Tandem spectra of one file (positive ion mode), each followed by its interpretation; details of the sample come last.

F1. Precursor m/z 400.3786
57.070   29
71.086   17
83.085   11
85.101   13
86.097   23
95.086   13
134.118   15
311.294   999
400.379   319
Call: C24H50NO3+; most likely C24H50NO3 as [M]+. No structure assigned. Confidence 0.83. Elutes at 15.2 min. Energy setting: 32.
Peak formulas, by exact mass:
  311.294: C20H39O2+ (loss of C4H11NO)
  400.379: precursor
Possible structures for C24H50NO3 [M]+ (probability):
  0.49 2-hydroxyethyl-dimethyl-(2-octadecanoyloxyethyl)azanium, CCCCCCCCCCCCCCCCCC(=O)OCC[N+](C)(C)CCO
  0.51 something else

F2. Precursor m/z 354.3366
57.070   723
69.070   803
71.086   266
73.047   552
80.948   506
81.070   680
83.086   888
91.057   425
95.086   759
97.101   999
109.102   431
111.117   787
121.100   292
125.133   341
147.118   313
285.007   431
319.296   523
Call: The ion is C22H44NO2+. Confidence 1.00. Elutes at 15.3 min. Energy setting: 32.
Peak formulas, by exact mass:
  57.070: C4H9+
  69.070: C5H9+
  71.086: C5H11+
  81.070: C6H9+
  83.086: C6H11+
  95.086: C7H11+
  97.101: C7H13+
  109.102: C8H13+
  111.117: C8H15+
  125.133: C9H17+

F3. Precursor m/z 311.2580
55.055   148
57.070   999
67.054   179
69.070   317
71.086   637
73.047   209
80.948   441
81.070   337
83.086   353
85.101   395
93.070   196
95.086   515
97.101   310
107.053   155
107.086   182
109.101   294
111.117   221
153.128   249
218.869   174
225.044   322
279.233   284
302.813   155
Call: The ion is C19H35O3+. Confidence 0.98. Elutes at 15.2 min. Energy setting: 32.
Peak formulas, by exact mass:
  55.055: C4H7+
  57.070: C4H9+
  67.054: C5H7+
  69.070: C5H9+
  71.086: C5H11+
  81.070: C6H9+
  83.086: C6H11+
  85.101: C6H13+
  93.070: C7H9+
  95.086: C7H11+
  97.101: C7H13+
  107.086: C8H11+
  109.101: C8H13+
  111.117: C8H15+
  153.128: C10H17O+ (loss of C9H18O2)
  279.233: C18H31O2+ (loss of CH4O)
Possible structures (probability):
  0.06 4-oxo-4-pentadecoxybutanoic acid, CCCCCCCCCCCCCCCOC(=O)CCC(=O)O as [M+H-H2O]+
  0.04 S-Methoprene, COC(C)(C)CCCC(C)CC=CC(C)=CC(=O)OC(C)C as [M+H]+
  0.90 something else

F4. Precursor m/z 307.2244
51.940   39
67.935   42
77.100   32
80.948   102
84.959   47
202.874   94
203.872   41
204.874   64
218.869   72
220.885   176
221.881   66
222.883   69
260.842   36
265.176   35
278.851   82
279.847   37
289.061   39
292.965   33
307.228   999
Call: Unassigned. Elutes at 15.3 min. Energy setting: 32.

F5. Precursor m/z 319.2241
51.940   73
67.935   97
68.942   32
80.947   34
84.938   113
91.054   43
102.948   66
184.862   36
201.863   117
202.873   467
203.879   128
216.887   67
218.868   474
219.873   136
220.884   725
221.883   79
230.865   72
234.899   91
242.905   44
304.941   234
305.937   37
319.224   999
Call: No confident match or formula. Elutes at 15.4 min. Energy setting: 32.

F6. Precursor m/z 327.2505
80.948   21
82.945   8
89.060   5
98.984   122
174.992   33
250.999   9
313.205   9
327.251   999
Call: No annotation. Elutes at 15.3 min. Energy setting: 32.

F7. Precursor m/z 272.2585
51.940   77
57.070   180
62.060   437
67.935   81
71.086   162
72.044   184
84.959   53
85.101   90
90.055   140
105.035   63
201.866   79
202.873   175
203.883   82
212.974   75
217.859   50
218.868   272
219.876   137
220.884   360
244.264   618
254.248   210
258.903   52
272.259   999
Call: NAE 14:0, C16H33NO2, [M+H]+; N-acylethanolamine by its class-specific fragments. Elutes at 15.2 min. Energy setting: 32.
Peak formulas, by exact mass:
  57.070: C4H9+
  62.060: C2H8NO+
  71.086: C5H11+
  72.044: C3H6NO+
  85.101: C6H13+ (loss of C10H21NO2)
  90.055: C3H8NO2+ (loss of C13H26)
  244.264: C15H34NO+ (loss of CO)
  254.248: C16H32NO+ (loss of H2O)
  272.259: precursor

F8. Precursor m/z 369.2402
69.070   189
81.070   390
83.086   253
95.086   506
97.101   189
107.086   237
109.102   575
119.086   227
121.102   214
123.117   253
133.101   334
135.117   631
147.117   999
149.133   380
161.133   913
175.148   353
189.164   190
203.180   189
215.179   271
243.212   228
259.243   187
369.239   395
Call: C22H34NaO3+; most likely C22H34O3 as [M+Na]+. No structure assigned. Likely class: Steroids and steroid derivatives. Confidence 0.94. Elutes at 15.2 min. Energy setting: 32.
Peak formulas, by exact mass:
  69.070: C5H9+
  81.070: C6H9+
  83.086: C6H11+
  95.086: C7H11+
  97.101: C7H13+
  107.086: C8H11+
  109.102: C8H13+
  119.086: C9H11+
  121.102: C9H13+
  123.117: C9H15+
  133.101: C10H13+
  135.117: C10H15+
  147.117: C11H15+
  149.133: C11H17+
  161.133: C12H17+
  175.148: C13H19+ (loss of C9H15NaO3)
  189.164: C14H21+ (loss of C8H13NaO3)
  203.180: C15H23+ (loss of C7H11NaO3)
  215.179: C16H23+ (loss of C6H11NaO3)
  243.212: C18H27+ (loss of C4H7NaO3)
  369.239: precursor
Possible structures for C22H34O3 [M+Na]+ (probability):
  0.12 3Beta-Hydroxy-23,24-Bisnorchol-5-Enic Acid, CC(C(=O)O)C1CCC2C3CC=C4CC(O)CCC4(C)C3CCC12C
  0.07 Androstanolone propionate, CCC(=O)OC1CCC2C3CCC4CC(=O)CCC4(C)C3CCC12C
  0.05 COC(=O)CC1CCC2C3CC=C4CC(O)CCC4(C)C3CCC12C
  0.76 something else

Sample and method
Sample origin: Homo sapiens
MS platform: Thermo Q Exactive HF-X Orbitrap
Run details: birth outcome: Not-live birth; clinical group: low semen quality; material: seminal plasma; seminal quality: LSQ; chromatography: Reversed phase; Acquity UPLC HSS T3 C18 (100 x 2.1mm, 1.8um)
Title: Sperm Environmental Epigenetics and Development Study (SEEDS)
